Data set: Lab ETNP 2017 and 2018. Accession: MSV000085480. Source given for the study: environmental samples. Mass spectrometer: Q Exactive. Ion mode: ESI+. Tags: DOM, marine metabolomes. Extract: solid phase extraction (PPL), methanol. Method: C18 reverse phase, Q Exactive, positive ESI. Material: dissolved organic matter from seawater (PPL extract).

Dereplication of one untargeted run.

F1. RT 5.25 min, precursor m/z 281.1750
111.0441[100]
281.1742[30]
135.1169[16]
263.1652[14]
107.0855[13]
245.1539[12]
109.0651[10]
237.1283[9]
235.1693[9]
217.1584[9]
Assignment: The ion is C16H25O4+. Estimated probability 1.00.
Fragment ions: 281.1742: C16H25O4+ precursor | 245.1539: C16H21O2+ loss of 2 H2O | 235.1693: C15H23O2+ loss of CH2O2 | 217.1584: C15H21O+ loss of CH2O2 + H2O | 135.1169: C10H15+ | 111.0441: C6H7O2+ | 109.0651: C7H9O+ | 107.0855: C8H11+

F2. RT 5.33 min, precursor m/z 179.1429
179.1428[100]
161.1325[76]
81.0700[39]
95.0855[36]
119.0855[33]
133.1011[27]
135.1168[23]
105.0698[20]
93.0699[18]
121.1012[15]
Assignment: Level 3: related to the [M+H-2H2O]+ ion of 10-Hydroxydecanoic acid, O=C(O)CCCCCCCCCO, with +C2H2 (+26.0157 Da). That gives C12H19O+. Suggests C2H2 more (two carbons and a double bond). The formula is firmer than the structure.
Fragment ions: 179.1428: C12H19O+ precursor | 161.1325: C12H17+ loss of H2O | 135.1168: C10H15+ loss of C2H4O | 133.1011: C10H13+ loss of C2H6O | 121.1012: C9H13+ loss of C3H6O | 119.0855: C9H11+ loss of C3H8O | 105.0698: C8H9+ loss of C4H10O | 95.0855: C7H11+ loss of C5H8O | 93.0699: C7H9+ loss of C5H10O | 81.0700: C6H9+ loss of C6H10O

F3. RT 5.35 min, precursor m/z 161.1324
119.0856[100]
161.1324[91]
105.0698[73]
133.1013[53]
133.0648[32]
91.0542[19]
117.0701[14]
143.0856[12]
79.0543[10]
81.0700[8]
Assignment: The ion is C12H17+. Estimated probability 1.00.
Fragment ions: 161.1324: C12H17+ precursor | 133.1013: C10H13+ loss of C2H4 | 119.0856: C9H11+ loss of C3H6 | 117.0701: C9H9+ loss of C3H8 | 105.0698: C8H9+ loss of C4H8 | 91.0542: C7H7+ loss of C5H10 | 81.0700: C6H9+ loss of C6H8 | 79.0543: C6H7+ loss of C6H10
Possible structures for C12H18O [M+H-H2O]+ (probability): 1-ethenyl-2-methyl-5-prop-1-en-2-ylcyclohex-2-en-1-ol, C=CC1(O)CC(C(=C)C)CC=C1C (0.06) | 3-(6,6-dimethyl-2-bicyclo[3.1.1]hept-2-enyl)prop-2-en-1-ol, CC1(C)C2CC=C(C=CCO)C1C2 (0.04) | something else (0.90)

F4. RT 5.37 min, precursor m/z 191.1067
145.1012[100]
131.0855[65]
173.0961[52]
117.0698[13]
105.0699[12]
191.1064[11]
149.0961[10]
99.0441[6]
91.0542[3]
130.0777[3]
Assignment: The ion is C12H15O2+. Estimated probability 1.00.
Fragment ions: 191.1064: C12H15O2+ precursor | 173.0961: C12H13O+ loss of H2O | 149.0961: C10H13O+ loss of C2H2O | 145.1012: C11H13+ loss of CH2O2 | 131.0855: C10H11+ loss of C2H4O2 | 117.0698: C9H9+ loss of C3H6O2 | 105.0699: C8H9+ loss of C4H6O2 | 99.0441: C5H7O2+ loss of C7H8

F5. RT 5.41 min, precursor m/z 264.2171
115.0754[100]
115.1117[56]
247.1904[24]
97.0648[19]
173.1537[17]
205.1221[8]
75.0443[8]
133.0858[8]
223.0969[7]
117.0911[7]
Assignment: Ion C13H30NO4+, likely [M+NH4]+ of C13H26O4; structure open. Estimated probability 0.97.
Fragment ions: 247.1904: C13H27O4+ loss of NH3 | 173.1537: C10H21O2+ loss of C3H9NO2 | 133.0858: C6H13O3+ | 117.0911: C6H13O2+ | 115.1117: C7H15O+ | 115.0754: C6H11O2+ | 97.0648: C6H9O+ | 75.0443: C3H7O2+

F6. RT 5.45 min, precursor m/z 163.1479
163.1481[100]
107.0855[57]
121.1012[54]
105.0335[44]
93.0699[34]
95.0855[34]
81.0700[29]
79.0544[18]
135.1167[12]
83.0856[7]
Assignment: The ion is C12H19+. Possibly formed in the source. Estimated probability 1.00.
Fragment ions: 163.1481: C12H19+ precursor | 135.1167: C10H15+ loss of C2H4 | 121.1012: C9H13+ loss of C3H6 | 107.0855: C8H11+ loss of C4H8 | 95.0855: C7H11+ loss of C5H8 | 93.0699: C7H9+ loss of C5H10 | 83.0856: C6H11+ loss of C6H8 | 81.0700: C6H9+ loss of C6H10 | 79.0544: C6H7+ loss of C6H12

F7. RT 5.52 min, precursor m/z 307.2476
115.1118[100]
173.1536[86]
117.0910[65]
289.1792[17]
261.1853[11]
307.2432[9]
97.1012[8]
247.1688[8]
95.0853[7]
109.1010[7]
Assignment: Ion C16H35O5+, likely [M+H]+ of C16H34O5; structure open. Class: Organooxygen compounds. Estimated probability 0.98.
Fragment ions: 173.1536: C10H21O2+ | 117.0910: C6H13O2+ | 115.1118: C7H15O+ | 109.1010: C8H13+ | 97.1012: C7H13+ | 95.0853: C7H11+

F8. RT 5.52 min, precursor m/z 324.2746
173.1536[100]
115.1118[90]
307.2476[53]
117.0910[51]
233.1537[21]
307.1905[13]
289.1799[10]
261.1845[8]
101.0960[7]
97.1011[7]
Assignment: Ion C16H38NO5+, likely [M+NH4]+ of C16H34O5; structure open. Class: Organooxygen compounds. Estimated probability 0.97.
Fragment ions: 307.2476: C16H35O5+ loss of NH3 | 173.1536: C10H21O2+ | 117.0910: C6H13O2+ | 115.1118: C7H15O+ | 101.0960: C6H13O+ | 97.1011: C7H13+
Possible structures for C16H34O5 [M+NH4]+ (probability): CCCCOCC(C)OCC(C)OCC(C)OCC(C)O (0.45) | 3-[3-[3-(3-butoxypropoxy)propoxy]propoxy]propan-1-ol, CCCCOCCCOCCCOCCCOCCCO (0.16) | 2-[2-[2-(2-butoxypropoxy)propoxy]propoxy]propan-1-ol, CCCCOC(C)COC(C)COC(C)COC(C)CO (0.04) | something else (0.35)

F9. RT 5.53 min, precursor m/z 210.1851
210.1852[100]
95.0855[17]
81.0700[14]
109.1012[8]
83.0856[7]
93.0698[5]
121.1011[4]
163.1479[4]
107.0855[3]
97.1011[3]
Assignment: The ion is C13H24NO+. Estimated probability 1.00.
Fragment ions: 210.1852: C13H24NO+ precursor | 163.1479: C12H19+ loss of CH5NO | 121.1011: C9H13+ loss of C4H11NO | 109.1012: C8H13+ | 107.0855: C8H11+ | 97.1011: C7H13+ | 95.0855: C7H11+ | 93.0698: C7H9+ | 83.0856: C6H11+ | 81.0700: C6H9+

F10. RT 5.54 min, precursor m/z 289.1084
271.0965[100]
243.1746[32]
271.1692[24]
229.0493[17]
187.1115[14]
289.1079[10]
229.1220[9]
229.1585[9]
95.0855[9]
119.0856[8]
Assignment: The ion is C16H17O5+. Estimated probability 0.99.
Fragment ions: 289.1079: C16H17O5+ precursor | 271.0965: C16H15O4+ loss of H2O | 229.0493: C13H9O4+ loss of C3H8O | 187.1115: C13H15O+ | 119.0856: C9H11+ | 95.0855: C7H11+

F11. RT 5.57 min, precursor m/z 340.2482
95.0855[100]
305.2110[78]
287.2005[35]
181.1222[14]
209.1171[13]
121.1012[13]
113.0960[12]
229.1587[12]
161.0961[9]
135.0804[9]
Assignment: The ion is C19H34NO4+. Estimated probability 1.00.
Fragment ions: 305.2110: C19H29O3+ loss of H2O + NH3 | 287.2005: C19H27O2+ loss of 2 H2O + NH3 | 229.1587: C16H21O+ | 209.1171: C12H17O3+ | 181.1222: C11H17O2+ | 161.0961: C11H13O+ | 135.0804: C9H11O+ | 121.1012: C9H13+ | 113.0960: C7H13O+ | 95.0855: C7H11+

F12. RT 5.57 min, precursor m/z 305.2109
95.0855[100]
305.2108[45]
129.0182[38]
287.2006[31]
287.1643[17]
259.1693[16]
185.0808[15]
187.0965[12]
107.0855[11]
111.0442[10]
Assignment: The ion is C19H29O3+. Estimated probability 0.94. May be an in-source fragment of F11.
Fragment ions: 305.2108: C19H29O3+ precursor | 287.2006: C19H27O2+ loss of H2O | 259.1693: C17H23O2+ loss of C2H6O | 111.0442: C6H7O2+ | 107.0855: C8H11+ | 95.0855: C7H11+

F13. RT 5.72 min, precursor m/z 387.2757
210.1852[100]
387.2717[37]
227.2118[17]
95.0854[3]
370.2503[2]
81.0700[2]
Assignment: Level 4: C22H34N4O2 | [M+H]+.
Fragment ions: 387.2717: C22H35N4O2+ precursor | 227.2118: C13H27N2O+ | 210.1852: C13H24NO+

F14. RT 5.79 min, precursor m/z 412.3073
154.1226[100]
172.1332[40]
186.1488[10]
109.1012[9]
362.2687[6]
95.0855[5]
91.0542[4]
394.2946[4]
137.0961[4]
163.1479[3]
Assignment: Ion C23H42NO5+, likely [M+H]+ of C23H41NO5; structure open. Estimated probability 0.99.
Fragment ions: 394.2946: C23H40NO4+ loss of H2O | 362.2687: C22H36NO3+ loss of CH6O2 | 186.1488: C10H20NO2+ | 172.1332: C9H18NO2+ | 154.1226: C9H16NO+ | 137.0961: C9H13O+ | 109.1012: C8H13+ | 95.0855: C7H11+ | 91.0542: C7H7+

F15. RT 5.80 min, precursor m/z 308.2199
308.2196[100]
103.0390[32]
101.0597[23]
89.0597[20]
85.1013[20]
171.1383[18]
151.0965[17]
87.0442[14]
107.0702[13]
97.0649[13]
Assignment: Ion C16H31NNaO3+, likely [M+Na]+ of C16H31NO3; structure open. This ion alone may not settle the call. Estimated probability 0.92.
Fragment ions: 308.2196: C16H31NNaO3+ precursor | 171.1383: C10H19O2+ | 107.0702: C4H11O3+ | 103.0390: C4H7O3+ | 101.0597: C5H9O2+ | 97.0649: C6H9O+ | 87.0442: C4H7O2+ | 85.1013: C6H13+

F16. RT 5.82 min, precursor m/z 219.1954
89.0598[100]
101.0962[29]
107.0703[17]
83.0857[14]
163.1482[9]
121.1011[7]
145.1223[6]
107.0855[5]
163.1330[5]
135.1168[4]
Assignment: The ion is C12H27O3+. Class: Organooxygen compounds. Estimated probability 1.00.
Fragment ions: 163.1330: C8H19O3+ loss of C4H8 | 145.1223: C8H17O2+ loss of C4H10O | 121.1011: C9H13+ loss of C3H14O3 | 107.0855: C8H11+ | 107.0703: C4H11O3+ | 101.0962: C6H13O+ | 83.0857: C6H11+

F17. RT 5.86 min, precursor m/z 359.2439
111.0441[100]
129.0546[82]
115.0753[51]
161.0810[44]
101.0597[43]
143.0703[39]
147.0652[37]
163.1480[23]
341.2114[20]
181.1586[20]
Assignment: Ion C19H35O6+, likely [M+H]+ of C19H34O6; structure open. Class: Fatty Acyls. Estimated probability 0.97.
Fragment ions: 181.1586: C12H21O+ | 163.1480: C12H19+ | 161.0810: C7H13O4+ | 147.0652: C6H11O4+ | 143.0703: C7H11O3+ | 129.0546: C6H9O3+ | 115.0753: C6H11O2+ | 111.0441: C6H7O2+ | 101.0597: C5H9O2+

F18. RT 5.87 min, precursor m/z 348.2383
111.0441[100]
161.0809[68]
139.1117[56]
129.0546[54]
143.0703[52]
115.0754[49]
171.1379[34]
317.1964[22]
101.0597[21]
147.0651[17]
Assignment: Ion C17H34NO6+, likely [M+NH4]+ of C17H30O6; structure open. Class: Fatty Acyls. Estimated probability 0.99.
Fragment ions: 317.1964: C16H29O6+ loss of CH5N | 171.1379: C10H19O2+ | 161.0809: C7H13O4+ | 147.0651: C6H11O4+ | 143.0703: C7H11O3+ | 139.1117: C9H15O+ | 129.0546: C6H9O3+ | 115.0754: C6H11O2+ | 111.0441: C6H7O2+ | 101.0597: C5H9O2+

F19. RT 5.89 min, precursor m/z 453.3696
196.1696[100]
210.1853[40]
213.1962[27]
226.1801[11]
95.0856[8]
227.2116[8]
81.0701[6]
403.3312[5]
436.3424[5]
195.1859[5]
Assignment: Ion C26H49N2O4+, likely [M+H]+ of C26H48N2O4; structure open. Estimated probability 0.86.
Fragment ions: 436.3424: C26H46NO4+ loss of NH3 | 403.3312: C25H43N2O2+ loss of CH6O2 | 227.2116: C13H27N2O+ | 226.1801: C13H24NO2+ | 213.1962: C12H25N2O+ | 210.1853: C13H24NO+ | 196.1696: C12H22NO+ | 195.1859: C12H23N2+ | 95.0856: C7H11+ | 81.0701: C6H9+

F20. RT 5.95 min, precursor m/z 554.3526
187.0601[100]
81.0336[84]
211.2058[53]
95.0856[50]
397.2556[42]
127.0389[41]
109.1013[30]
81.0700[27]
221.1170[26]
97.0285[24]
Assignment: Ion C26H52NO11+, likely [M+NH4]+ of C26H48O11; structure open. Class: Saccharolipids. Estimated probability 0.97.
Fragment ions: 221.1170: C13H17O3+ | 211.2058: C14H27O+ | 187.0601: C8H11O5+ | 127.0389: C6H7O3+ | 109.1013: C8H13+ | 97.0285: C5H5O2+ | 95.0856: C7H11+ | 81.0700: C6H9+ | 81.0336: C5H5O+

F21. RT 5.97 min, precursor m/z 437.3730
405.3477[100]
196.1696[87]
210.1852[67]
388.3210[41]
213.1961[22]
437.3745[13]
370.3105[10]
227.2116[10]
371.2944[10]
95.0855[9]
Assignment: The ion is C26H49N2O3+. Estimated probability 0.97.
Fragment ions: 437.3745: C26H49N2O3+ precursor | 405.3477: C25H45N2O2+ loss of CH4O | 388.3210: C25H42NO2+ loss of CH7NO | 370.3105: C25H40NO+ loss of CH9NO2 | 227.2116: C13H27N2O+ | 213.1961: C12H25N2O+ | 210.1852: C13H24NO+ | 196.1696: C12H22NO+ | 95.0855: C7H11+

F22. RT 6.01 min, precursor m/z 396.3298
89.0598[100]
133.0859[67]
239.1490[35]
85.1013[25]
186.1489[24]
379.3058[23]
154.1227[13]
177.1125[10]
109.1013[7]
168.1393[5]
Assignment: The ion is C20H46NO6+. Class: Organooxygen compounds. Estimated probability 1.00.
Fragment ions: 379.3058: C20H43O6+ loss of NH3 | 239.1490: C10H23O6+ | 186.1489: C10H20NO2+ | 177.1125: C8H17O4+ | 168.1393: C10H18NO+ | 154.1227: C9H16NO+ | 133.0859: C6H13O3+ | 109.1013: C8H13+ | 89.0598: C4H9O2+ | 85.1013: C6H13+

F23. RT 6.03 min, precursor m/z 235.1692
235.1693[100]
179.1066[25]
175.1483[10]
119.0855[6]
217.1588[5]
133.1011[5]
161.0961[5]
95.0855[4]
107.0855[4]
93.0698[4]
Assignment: The ion is C15H23O2+. Estimated probability 1.00.
Fragment ions: 235.1693: C15H23O2+ precursor | 217.1588: C15H21O+ loss of H2O | 179.1066: C11H15O2+ loss of C4H8 | 175.1483: C13H19+ loss of C2H4O2 | 161.0961: C11H13O+ loss of C4H10O | 133.1011: C10H13+ | 119.0855: C9H11+ | 107.0855: C8H11+ | 95.0855: C7H11+ | 93.0698: C7H9+

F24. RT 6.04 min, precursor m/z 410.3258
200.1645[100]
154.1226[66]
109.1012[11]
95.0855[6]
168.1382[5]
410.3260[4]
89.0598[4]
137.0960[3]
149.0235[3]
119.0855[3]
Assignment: The ion is C24H44NO4+. Estimated probability 0.96.
Fragment ions: 410.3260: C24H44NO4+ precursor | 200.1645: C11H22NO2+ | 168.1382: C10H18NO+ | 154.1226: C9H16NO+ | 109.1012: C8H13+ | 95.0855: C7H11+

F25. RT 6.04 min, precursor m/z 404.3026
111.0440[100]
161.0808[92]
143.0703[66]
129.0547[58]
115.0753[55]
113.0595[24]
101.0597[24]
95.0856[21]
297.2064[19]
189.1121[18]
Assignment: Ion C21H42NO6+, likely [M+NH4]+ of C21H38O6; structure open. Estimated probability 0.96.
Fragment ions: 189.1121: C9H17O4+ | 161.0808: C7H13O4+ | 143.0703: C7H11O3+ | 129.0547: C6H9O3+ | 115.0753: C6H11O2+ | 113.0595: C6H9O2+ | 111.0440: C6H7O2+ | 101.0597: C5H9O2+ | 95.0856: C7H11+

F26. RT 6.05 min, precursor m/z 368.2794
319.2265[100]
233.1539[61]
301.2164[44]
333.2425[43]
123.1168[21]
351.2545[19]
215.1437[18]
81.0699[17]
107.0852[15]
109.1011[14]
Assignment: Ion C21H38NO4+, likely [M+NH4]+ of C21H34O4; structure open. Estimated probability 0.99.
Fragment ions: 333.2425: C21H33O3+ loss of H2O + NH3 | 319.2265: C20H31O3+ loss of CH7NO | 301.2164: C20H29O2+ loss of CH9NO2 | 123.1168: C9H15+ | 109.1011: C8H13+ | 107.0852: C8H11+ | 81.0699: C6H9+

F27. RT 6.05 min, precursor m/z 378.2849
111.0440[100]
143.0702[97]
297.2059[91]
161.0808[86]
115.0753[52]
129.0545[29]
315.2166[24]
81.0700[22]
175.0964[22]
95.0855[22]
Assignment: Ion C19H40NO6+, likely [M+NH4]+ of C19H36O6; structure open. Estimated probability 0.94.
Fragment ions: 315.2166: C17H31O5+ loss of C2H9NO | 297.2059: C17H29O4+ loss of C2H11NO2 | 175.0964: C8H15O4+ | 161.0808: C7H13O4+ | 143.0702: C7H11O3+ | 129.0545: C6H9O3+ | 115.0753: C6H11O2+ | 111.0440: C6H7O2+ | 95.0855: C7H11+ | 81.0700: C6H9+

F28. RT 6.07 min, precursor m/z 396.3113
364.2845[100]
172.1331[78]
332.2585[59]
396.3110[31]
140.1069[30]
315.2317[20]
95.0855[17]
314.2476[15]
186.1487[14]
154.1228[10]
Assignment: The ion is C23H42NO4+. Estimated probability 0.99.
Fragment ions: 396.3110: C23H42NO4+ precursor | 364.2845: C22H38NO3+ loss of CH4O | 332.2585: C21H34NO2+ loss of C2H8O2 | 315.2317: C21H31O2+ loss of C2H11NO2 | 314.2476: C21H32NO+ loss of C2H10O3 | 186.1487: C10H20NO2+ | 172.1331: C9H18NO2+ | 154.1228: C9H16NO+ | 140.1069: C8H14NO+ | 95.0855: C7H11+

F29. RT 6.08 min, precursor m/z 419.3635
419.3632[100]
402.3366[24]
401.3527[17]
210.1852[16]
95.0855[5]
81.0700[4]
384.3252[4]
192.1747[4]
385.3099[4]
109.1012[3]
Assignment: The ion is C26H47N2O2+. Estimated probability 0.99.
Fragment ions: 419.3632: C26H47N2O2+ precursor | 402.3366: C26H44NO2+ loss of NH3 | 401.3527: C26H45N2O+ loss of H2O | 384.3252: C26H42NO+ loss of H2O + NH3 | 210.1852: C13H24NO+ | 192.1747: C13H22N+ | 109.1012: C8H13+ | 95.0855: C7H11+ | 81.0700: C6H9+

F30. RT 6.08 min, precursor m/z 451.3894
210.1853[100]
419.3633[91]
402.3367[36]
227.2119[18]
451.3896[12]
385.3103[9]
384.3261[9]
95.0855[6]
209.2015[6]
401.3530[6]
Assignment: The ion is C27H51N2O3+. Estimated probability 0.97.
Fragment ions: 451.3896: C27H51N2O3+ precursor | 419.3633: C26H47N2O2+ loss of CH4O | 402.3367: C26H44NO2+ loss of CH7NO | 401.3530: C26H45N2O+ loss of CH6O2 | 384.3261: C26H42NO+ loss of CH9NO2 | 227.2119: C13H27N2O+ | 210.1853: C13H24NO+ | 209.2015: C13H25N2+ | 95.0855: C7H11+

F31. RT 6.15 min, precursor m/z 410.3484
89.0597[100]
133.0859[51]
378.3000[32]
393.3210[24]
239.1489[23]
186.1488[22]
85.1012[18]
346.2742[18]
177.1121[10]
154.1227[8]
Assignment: The ion is C21H48NO6+. Class: Organooxygen compounds. Estimated probability 0.99.
Fragment ions: 393.3210: C21H45O6+ loss of NH3 | 239.1489: C10H23O6+ | 186.1488: C10H20NO2+ | 154.1227: C9H16NO+ | 85.1012: C6H13+

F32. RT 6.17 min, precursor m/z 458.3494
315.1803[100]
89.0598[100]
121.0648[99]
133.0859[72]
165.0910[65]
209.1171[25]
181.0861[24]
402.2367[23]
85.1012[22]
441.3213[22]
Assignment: The ion is C25H48NO6+. Class: Benzene and substituted derivatives. Estimated probability 1.00.
Fragment ions: 441.3213: C25H45O6+ loss of NH3 | 315.1803: C16H27O6+ | 209.1171: C12H17O3+ | 181.0861: C10H13O3+ | 165.0910: C10H13O2+ | 121.0648: C8H9O+ | 85.1012: C6H13+

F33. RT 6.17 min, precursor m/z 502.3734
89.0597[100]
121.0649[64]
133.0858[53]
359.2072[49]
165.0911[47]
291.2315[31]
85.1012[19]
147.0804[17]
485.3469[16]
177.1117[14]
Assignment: The ion is C27H52NO7+. Class: Benzene and substituted derivatives. Estimated probability 1.00.
Fragment ions: 485.3469: C27H49O7+ loss of NH3 | 359.2072: C18H31O7+ | 165.0911: C10H13O2+ | 147.0804: C10H11O+ | 121.0649: C8H9O+ | 85.1012: C6H13+

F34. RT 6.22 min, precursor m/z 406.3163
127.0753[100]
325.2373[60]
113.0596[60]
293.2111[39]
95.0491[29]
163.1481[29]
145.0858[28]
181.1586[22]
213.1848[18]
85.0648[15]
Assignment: Ion C21H44NO6+, likely [M+NH4]+ of C21H40O6; structure open. Class: Fatty Acyls. Estimated probability 0.96.
Fragment ions: 325.2373: C19H33O4+ loss of C2H11NO2 | 293.2111: C18H29O3+ | 213.1848: C13H25O2+ | 181.1586: C12H21O+ | 163.1481: C12H19+ | 145.0858: C7H13O3+ | 127.0753: C7H11O2+ | 113.0596: C6H9O2+ | 95.0491: C6H7O+ | 85.0648: C5H9O+

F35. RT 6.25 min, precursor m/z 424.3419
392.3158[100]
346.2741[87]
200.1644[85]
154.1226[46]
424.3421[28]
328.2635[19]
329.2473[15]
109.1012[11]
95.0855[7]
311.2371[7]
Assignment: The ion is C25H46NO4+. Estimated probability 0.97.
Fragment ions: 424.3421: C25H46NO4+ precursor | 392.3158: C24H42NO3+ loss of CH4O | 346.2741: C22H36NO2+ loss of C3H10O2 | 329.2473: C22H33O2+ loss of C3H13NO2 | 328.2635: C22H34NO+ loss of C3H12O3 | 311.2371: C22H31O+ | 200.1644: C11H22NO2+ | 154.1226: C9H16NO+ | 109.1012: C8H13+ | 95.0855: C7H11+

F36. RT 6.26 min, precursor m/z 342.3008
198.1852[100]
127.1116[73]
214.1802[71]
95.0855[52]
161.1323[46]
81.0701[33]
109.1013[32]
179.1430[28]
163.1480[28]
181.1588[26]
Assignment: The ion is C20H40NO3+. Estimated probability 0.91.
Fragment ions: 214.1802: C12H24NO2+ | 198.1852: C12H24NO+ | 181.1588: C12H21O+ | 179.1430: C12H19O+ | 163.1480: C12H19+ | 161.1323: C12H17+ | 127.1116: C8H15O+ | 109.1013: C8H13+ | 95.0855: C7H11+ | 81.0701: C6H9+

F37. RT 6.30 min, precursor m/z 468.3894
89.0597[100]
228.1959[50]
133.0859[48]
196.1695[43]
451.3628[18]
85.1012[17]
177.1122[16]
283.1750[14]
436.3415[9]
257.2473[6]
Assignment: The ion is C24H54NO7+. Class: Organooxygen compounds. Estimated probability 0.99.
Fragment ions: 451.3628: C24H51O7+ loss of NH3 | 283.1750: C12H27O7+ | 257.2473: C16H33O2+ | 228.1959: C13H26NO2+ | 196.1695: C12H22NO+ | 85.1012: C6H13+

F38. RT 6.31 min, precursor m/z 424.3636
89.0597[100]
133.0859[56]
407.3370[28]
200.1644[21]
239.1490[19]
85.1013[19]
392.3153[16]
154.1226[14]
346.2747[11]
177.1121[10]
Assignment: The ion is C22H50NO6+. Class: Organooxygen compounds. Estimated probability 1.00.
Fragment ions: 407.3370: C22H47O6+ loss of NH3 | 239.1490: C10H23O6+ | 200.1644: C11H22NO2+ | 154.1226: C9H16NO+ | 85.1013: C6H13+
